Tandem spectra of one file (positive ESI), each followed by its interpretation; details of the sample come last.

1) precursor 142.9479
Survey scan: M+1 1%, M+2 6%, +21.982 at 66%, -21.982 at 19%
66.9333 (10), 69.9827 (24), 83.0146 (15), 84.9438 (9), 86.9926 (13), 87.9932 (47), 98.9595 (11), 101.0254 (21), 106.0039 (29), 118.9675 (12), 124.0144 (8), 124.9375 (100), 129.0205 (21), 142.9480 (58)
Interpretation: Unassigned. Retention 765 s. Energy setting: 60.

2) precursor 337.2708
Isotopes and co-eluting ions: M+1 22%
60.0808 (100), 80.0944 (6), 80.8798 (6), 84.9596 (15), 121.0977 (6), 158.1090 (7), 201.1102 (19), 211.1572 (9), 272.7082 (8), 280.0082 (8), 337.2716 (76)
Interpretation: Unassigned. Retention 776 s. Energy setting: 60.

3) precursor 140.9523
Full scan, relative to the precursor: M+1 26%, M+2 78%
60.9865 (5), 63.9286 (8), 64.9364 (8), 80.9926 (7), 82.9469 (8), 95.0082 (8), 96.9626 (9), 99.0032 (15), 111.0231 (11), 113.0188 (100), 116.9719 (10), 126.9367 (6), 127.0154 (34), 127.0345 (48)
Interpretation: No annotation. Retention 785 s. Energy setting: 60.

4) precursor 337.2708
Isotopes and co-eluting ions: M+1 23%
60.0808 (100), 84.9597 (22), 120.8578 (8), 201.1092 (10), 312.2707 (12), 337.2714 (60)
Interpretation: Unassigned. Retention 766 s. Energy setting: 60.

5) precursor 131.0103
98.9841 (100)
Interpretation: The ion is C6H4NaO2+. Another ion of the same compound would help confirm this. Retention 895 s. Energy setting: 60.

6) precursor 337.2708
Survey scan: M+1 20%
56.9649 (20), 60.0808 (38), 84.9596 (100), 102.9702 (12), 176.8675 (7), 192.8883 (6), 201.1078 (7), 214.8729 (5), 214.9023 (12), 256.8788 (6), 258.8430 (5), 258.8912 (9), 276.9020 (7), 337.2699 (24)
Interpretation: Not annotated. Retention 791 s. Energy setting: 60.

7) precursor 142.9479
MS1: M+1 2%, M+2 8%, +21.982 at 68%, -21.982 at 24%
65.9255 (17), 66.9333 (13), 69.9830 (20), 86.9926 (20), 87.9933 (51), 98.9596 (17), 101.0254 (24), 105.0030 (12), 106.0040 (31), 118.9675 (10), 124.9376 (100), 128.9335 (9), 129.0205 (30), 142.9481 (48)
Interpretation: Not annotated. Retention 775 s. Energy setting: 60.

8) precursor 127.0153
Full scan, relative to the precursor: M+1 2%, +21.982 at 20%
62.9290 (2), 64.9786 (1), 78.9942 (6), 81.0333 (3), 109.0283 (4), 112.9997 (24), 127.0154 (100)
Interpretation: Best structure, with high confidence: Dimethyl phosphate, COP(=O)(O)OC (C2H7O4P, [M+H]+). Class: Organic phosphoric acids and derivatives. Retention 796 s. Energy setting: 60.
Chance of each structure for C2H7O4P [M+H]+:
- Dimethyl phosphate, COP(=O)(O)OC: 90%
- none of these: 10%
Peaks:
- m/z 112.9997 CH6O4P+
- m/z 127.0154 C2H8O4P+ (precursor)

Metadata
Organism or sample type: Quercus ilex
Instrument: Thermo Q Exactive Orbitrap
Study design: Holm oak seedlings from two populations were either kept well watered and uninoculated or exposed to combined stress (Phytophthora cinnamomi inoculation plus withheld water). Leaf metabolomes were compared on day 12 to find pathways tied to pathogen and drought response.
Time: day 12
Material: leaf
Treatment: control (watered, not inoculated)
Method: positive mode
This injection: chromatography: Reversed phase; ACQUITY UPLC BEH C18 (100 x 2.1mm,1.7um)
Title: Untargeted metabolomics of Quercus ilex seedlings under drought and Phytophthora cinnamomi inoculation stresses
